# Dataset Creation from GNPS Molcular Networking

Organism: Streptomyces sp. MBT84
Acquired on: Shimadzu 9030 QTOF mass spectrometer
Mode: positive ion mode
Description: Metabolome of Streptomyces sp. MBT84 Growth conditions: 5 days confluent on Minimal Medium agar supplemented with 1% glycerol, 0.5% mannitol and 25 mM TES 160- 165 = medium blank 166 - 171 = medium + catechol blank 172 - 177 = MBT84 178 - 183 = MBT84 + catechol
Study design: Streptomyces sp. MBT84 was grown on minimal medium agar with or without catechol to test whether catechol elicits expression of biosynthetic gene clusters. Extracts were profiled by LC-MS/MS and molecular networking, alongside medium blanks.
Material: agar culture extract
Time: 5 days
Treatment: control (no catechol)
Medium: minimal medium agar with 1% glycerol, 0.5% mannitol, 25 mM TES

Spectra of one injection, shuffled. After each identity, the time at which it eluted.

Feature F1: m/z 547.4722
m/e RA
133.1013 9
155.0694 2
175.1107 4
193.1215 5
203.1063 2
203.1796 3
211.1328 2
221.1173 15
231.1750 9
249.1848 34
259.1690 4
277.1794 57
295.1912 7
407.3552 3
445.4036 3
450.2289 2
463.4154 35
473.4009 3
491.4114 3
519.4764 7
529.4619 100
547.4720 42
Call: The ion is C35H63O4+. Estimated probability 1.00. RT = 13.3 min.
Assigned peaks: 547.4720: precursor; 529.4619: C35H61O3+ (H2O lost); 519.4764: C34H63O3+ (CO lost); 463.4154: C30H55O3+ (C5H8O lost); 295.1912: C17H27O4+; 277.1794: C17H25O3+; 259.1690: C17H23O2+; 249.1848: C16H25O2+; 231.1750: C16H23O+; 221.1173: C13H17O3+; 193.1215: C12H17O2+; 175.1107: C12H15O+; 133.1013: C10H13+

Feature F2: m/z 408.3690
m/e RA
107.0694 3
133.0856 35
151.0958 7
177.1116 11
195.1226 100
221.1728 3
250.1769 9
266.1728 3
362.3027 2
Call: Ion C22H50NO5+, likely [M+NH4]+ of C22H46O5; structure open. Likely class: Organooxygen compounds. Estimated probability 0.90. RT = 11.7 min.
Ranked candidates for C22H46O5 [M+NH4]+: 2-[2-[2-(2-tetradecoxyethoxy)ethoxy]ethoxy]ethanol, CCCCCCCCCCCCCCOCCOCCOCCOCCO: 47%; CCCCCCCCCCC(C)CCOCCOCCOCCOCCO (in silico): 3%; something else: 50%
Assigned peaks: 195.1226: C8H19O5+; 151.0958: C6H15O4+

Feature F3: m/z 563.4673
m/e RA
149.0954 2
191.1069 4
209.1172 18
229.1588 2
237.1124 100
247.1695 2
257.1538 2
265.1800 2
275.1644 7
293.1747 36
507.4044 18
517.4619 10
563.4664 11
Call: Best ion formula, uncertain: C35H63O5+. Estimated probability 0.87. RT = 12.5 min.
Assigned peaks: 563.4664: precursor; 517.4619: C34H61O3+ (CH2O2 lost); 507.4044: C31H55O5+ (C4H8 lost); 293.1747: C17H25O4+; 275.1644: C17H23O3+; 237.1124: C13H17O4+; 209.1172: C12H17O3+; 191.1069: C12H15O2+

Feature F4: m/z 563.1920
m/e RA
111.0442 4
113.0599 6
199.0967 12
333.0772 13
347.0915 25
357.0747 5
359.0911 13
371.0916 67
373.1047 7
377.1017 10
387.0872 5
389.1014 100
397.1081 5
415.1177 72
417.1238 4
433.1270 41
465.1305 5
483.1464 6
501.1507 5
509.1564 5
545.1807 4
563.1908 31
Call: The ion is C31H31O10+. Estimated probability 0.95. RT = 9.9 min.
Assigned peaks: 563.1908: precursor; 433.1270: C25H21O7+ (C6H10O3 lost); 415.1177: C25H19O6+ (C6H12O4 lost); 397.1081: C25H17O5+ (C6H14O5 lost); 389.1014: C23H17O6+ (C8H14O4 lost); 387.0872: C23H15O6+ (C8H16O4 lost); 377.1017: C22H17O6+ (C9H14O4 lost); 371.0916: C23H15O5+ (C8H16O5 lost); 359.0911: C22H15O5+; 357.0747: C22H13O5+; 347.0915: C21H15O5+; 199.0967: C10H15O4+; 113.0599: C6H9O2+; 111.0442: C6H7O2+

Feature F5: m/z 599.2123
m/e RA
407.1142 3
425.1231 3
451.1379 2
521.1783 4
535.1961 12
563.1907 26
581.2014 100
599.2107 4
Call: Ion C31H35O12+, likely [M+H]+ of C31H34O12; structure open. Estimated probability 0.91. RT = 7.3 min.
Assigned peaks: 599.2107: precursor; 581.2014: C31H33O11+ (H2O lost); 563.1907: C31H31O10+ (2 H2O lost); 535.1961: C30H31O9+ (CH2O2 + H2O lost); 521.1783: C29H29O9+ (C2H6O3 lost)

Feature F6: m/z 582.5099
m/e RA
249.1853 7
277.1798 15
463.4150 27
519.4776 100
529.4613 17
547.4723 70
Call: The ion is C35H68NO5+. Estimated probability 0.99. RT = 13.3 min.
Assigned peaks: 547.4723: C35H63O4+ (H2O + NH3 lost); 529.4613: C35H61O3+ (2 H2O + NH3 lost); 519.4776: C34H63O3+ (CH5NO2 lost); 463.4150: C30H55O3+ (C5H13NO2 lost); 277.1798: C17H25O3+; 249.1853: C16H25O2+

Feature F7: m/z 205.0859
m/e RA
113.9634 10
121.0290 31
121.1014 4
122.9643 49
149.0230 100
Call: The ion is C12H13O3+. Estimated probability 1.00. RT = 9.9 min.
Ranked candidates for C12H14O4 [M+H-H2O]+: Diethyl phthalate, CCOC(=O)c1ccccc1C(=O)OCC: 26%; Monobutyl phthalate, CCCCOC(=O)c1ccccc1C(=O)O: 3%; something else: 71%
Assigned peaks: 149.0230: C8H5O3+ (C4H8 lost); 121.0290: C7H5O2+ (C5H8O lost)

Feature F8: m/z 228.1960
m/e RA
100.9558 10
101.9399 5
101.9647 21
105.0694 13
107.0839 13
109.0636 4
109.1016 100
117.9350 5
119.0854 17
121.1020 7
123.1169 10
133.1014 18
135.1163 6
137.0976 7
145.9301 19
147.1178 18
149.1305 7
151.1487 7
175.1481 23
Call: The ion is C13H26NO2+. Estimated probability 1.00. RT = 6.6 min.
Assigned peaks: 175.1481: C13H19+ (2 H2O + NH3 lost); 151.1487: C11H19+ (C2H7NO2 lost); 135.1163: C10H15+ (C3H11NO2 lost); 133.1014: C10H13+ (C3H13NO2 lost); 123.1169: C9H15+ (C4H11NO2 lost); 121.1020: C9H13+ (C4H13NO2 lost); 119.0854: C9H11+ (C4H15NO2 lost); 109.1016: C8H13+ (C5H13NO2 lost); 105.0694: C8H9+ (C5H17NO2 lost)

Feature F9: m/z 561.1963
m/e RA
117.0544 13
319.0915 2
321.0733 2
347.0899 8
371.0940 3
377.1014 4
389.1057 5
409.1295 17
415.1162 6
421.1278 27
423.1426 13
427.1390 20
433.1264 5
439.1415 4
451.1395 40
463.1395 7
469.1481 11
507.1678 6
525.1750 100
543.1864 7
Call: Ion C28H33O12+, likely [M+H]+ of C28H32O12; structure open. Estimated probability 0.99. RT = 5.4 min.
Assigned peaks: 543.1864: C28H31O11+ (H2O lost); 525.1750: C28H29O10+ (2 H2O lost); 469.1481: C25H25O9+ (C3H8O3 lost); 463.1395: C26H23O8+ (C2H10O4 lost); 451.1395: C25H23O8+ (C3H10O4 lost); 433.1264: C25H21O7+ (C3H12O5 lost); 427.1390: C23H23O8+ (C5H10O4 lost); 423.1426: C24H23O7+ (C4H10O5 lost); 415.1162: C25H19O6+ (C3H14O6 lost); 409.1295: C23H21O7+ (C5H12O5 lost); 117.0544: C5H9O3+

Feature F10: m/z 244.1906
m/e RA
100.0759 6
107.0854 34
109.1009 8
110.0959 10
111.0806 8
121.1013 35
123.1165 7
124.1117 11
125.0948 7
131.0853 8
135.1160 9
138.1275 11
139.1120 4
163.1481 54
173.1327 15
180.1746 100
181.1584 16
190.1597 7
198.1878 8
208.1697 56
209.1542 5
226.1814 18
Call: Ion C13H26NO3+, likely [M+H]+ of C13H25NO3; structure open. Estimated probability 1.00. RT = 5.9 min.
Ranked candidates for C13H25NO3 [M+H]+: 13-amino-13-oxotridecanoic acid, NC(=O)CCCCCCCCCCCC(=O)O (in silico): 18%; 12-(methylamino)-12-oxododecanoic acid, CNC(=O)CCCCCCCCCCC(=O)O: 3%; something else: 79%
Assigned peaks: 209.1542: C13H21O2+ (H2O + NH3 lost); 208.1697: C13H22NO+ (2 H2O lost); 190.1597: C13H20N+ (3 H2O lost); 181.1584: C12H21O+ (CH5NO2 lost); 180.1746: C12H22N+ (CH2O2 + H2O lost); 173.1327: C13H17+ (H9NO3 lost); 163.1481: C12H19+ (CH7NO3 lost); 138.1275: C9H16N+ (C4H10O3 lost); 135.1160: C10H15+ (C3H11NO3 lost); 131.0853: C10H11+ (C3H15NO3 lost); 124.1117: C8H14N+ (C5H12O3 lost); 123.1165: C9H15+ (C4H11NO3 lost); 121.1013: C9H13+ (C4H13NO3 lost); 111.0806: C7H11O+ (C6H15NO2 lost); 110.0959: C7H12N+ (C6H14O3 lost); 109.1009: C8H13+ (C5H13NO3 lost); 107.0854: C8H11+ (C5H15NO3 lost); 100.0759: C5H10NO+ (C8H16O2 lost)

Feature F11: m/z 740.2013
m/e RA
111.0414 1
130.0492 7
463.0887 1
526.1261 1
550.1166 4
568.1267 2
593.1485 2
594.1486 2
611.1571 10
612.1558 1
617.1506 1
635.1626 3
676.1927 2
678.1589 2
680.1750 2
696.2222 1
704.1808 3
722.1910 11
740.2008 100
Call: Level 4: C36H31FN7O8P | [M+H]+. RT = 5.5 min.
Assigned peaks: 740.2008: precursor; 722.1910: C36H30FN7O7P+ (H2O lost); 704.1808: C36H28FN7O6P+ (2 H2O lost); 680.1750: C34H29N6O8P+•; 678.1589: C34H27N6O8P+•; 130.0492: C5H8NO3+

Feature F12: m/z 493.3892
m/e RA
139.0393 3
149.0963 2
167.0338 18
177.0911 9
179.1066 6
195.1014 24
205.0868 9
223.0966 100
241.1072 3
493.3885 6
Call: Best ion formula, uncertain: C30H53O5+. Estimated probability 0.84. RT = 13.4 min.
Assigned peaks: 493.3885: precursor; 223.0966: C12H15O4+; 195.1014: C11H15O3+; 179.1066: C11H15O2+; 177.0911: C11H13O2+; 167.0338: C8H7O4+

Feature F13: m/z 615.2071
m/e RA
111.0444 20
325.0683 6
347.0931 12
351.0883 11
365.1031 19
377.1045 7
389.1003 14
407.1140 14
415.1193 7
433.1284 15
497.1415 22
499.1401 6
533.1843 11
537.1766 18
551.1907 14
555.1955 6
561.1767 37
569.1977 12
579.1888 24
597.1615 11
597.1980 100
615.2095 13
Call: Ion C31H35O13+, likely [M+H]+ of C31H34O13; structure open. Estimated probability 0.95. RT = 6.3 min.
Assigned peaks: 615.2095: precursor; 597.1980: C31H33O12+ (H2O lost); 561.1767: C31H29O10+ (3 H2O lost); 551.1907: C30H31O10+ (CH2O2 + H2O lost); 537.1766: C29H29O10+ (C2H6O3 lost); 499.1401: C29H23O8+ (C2H12O5 lost); 433.1284: C25H21O7+ (C6H14O6 lost); 407.1140: C23H19O7+; 389.1003: C23H17O6+; 365.1031: C21H17O6+; 111.0444: C6H7O2+

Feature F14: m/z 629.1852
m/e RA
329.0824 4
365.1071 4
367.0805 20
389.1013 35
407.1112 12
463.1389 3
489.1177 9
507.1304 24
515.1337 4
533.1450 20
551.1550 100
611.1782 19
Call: Ion C31H33O14+, likely [M+H]+ of C31H32O14; structure open. Estimated probability 0.97. RT = 7.4 min.
Ranked candidates for C31H32O14 [M+H]+: Vineomycin F, CC(=O)OC1OC2C(C)OC(c3ccc4c(c3O)C(=O)c3ccc(CC(C)(O)CC(=O)O)c(O)c3C4=O)CC2OC1CC(=O)O: 23%; something else: 77%
Assigned peaks: 551.1550: C29H27O11+ (C2H6O3 lost); 533.1450: C29H25O10+ (C2H8O4 lost); 507.1304: C27H23O10+ (C4H10O4 lost); 407.1112: C23H19O7+; 389.1013: C23H17O6+; 367.0805: C20H15O7+; 365.1071: C14H21O11+

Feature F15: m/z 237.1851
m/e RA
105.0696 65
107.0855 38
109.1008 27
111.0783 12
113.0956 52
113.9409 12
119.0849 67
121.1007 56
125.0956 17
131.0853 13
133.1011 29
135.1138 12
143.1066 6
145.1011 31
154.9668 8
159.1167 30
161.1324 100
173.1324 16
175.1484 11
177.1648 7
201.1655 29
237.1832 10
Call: Ion C15H25O2+, likely [M+H]+ of C15H24O2; structure open. Estimated probability 0.94. RT = 5.9 min.
Assigned peaks: 237.1832: precursor; 175.1484: C13H19+ (C2H6O2 lost); 173.1324: C13H17+ (C2H8O2 lost); 161.1324: C12H17+ (C3H8O2 lost); 159.1167: C12H15+ (C3H10O2 lost); 143.1066: C8H15O2+ (C7H10 lost); 133.1011: C10H13+ (C5H12O2 lost); 125.0956: C8H13O+ (C7H12O lost); 121.1007: C9H13+ (C6H12O2 lost); 119.0849: C9H11+ (C6H14O2 lost); 113.0956: C7H13O+ (C8H12O lost); 109.1008: C8H13+ (C7H12O2 lost); 107.0855: C8H11+ (C7H14O2 lost); 105.0696: C8H9+ (C7H16O2 lost)

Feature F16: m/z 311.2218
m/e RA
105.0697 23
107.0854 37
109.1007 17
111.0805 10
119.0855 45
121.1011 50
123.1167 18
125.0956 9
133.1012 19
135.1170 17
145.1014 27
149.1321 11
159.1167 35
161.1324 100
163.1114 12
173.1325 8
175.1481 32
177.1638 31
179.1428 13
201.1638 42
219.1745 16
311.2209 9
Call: The ion is C18H31O4+. Estimated probability 0.99. RT = 5.6 min.
Assigned peaks: 311.2209: precursor; 219.1745: C15H23O+ (C3H8O3 lost); 201.1638: C15H21+ (C3H10O4 lost); 179.1428: C12H19O+ (C6H12O3 lost); 177.1638: C13H21+ (C5H10O4 lost); 175.1481: C13H19+ (C5H12O4 lost); 163.1114: C11H15O+ (C7H16O3 lost); 161.1324: C12H17+ (C6H14O4 lost); 159.1167: C12H15+ (C6H16O4 lost); 149.1321: C11H17+ (C7H14O4 lost); 145.1014: C11H13+ (C7H18O4 lost); 135.1170: C10H15+ (C8H16O4 lost); 133.1012: C10H13+ (C8H18O4 lost); 125.0956: C8H13O+ (C10H18O3 lost); 123.1167: C9H15+ (C9H16O4 lost); 121.1011: C9H13+ (C9H18O4 lost); 119.0855: C9H11+ (C9H20O4 lost); 111.0805: C7H11O+; 109.1007: C8H13+; 107.0854: C8H11+; 105.0697: C8H9+
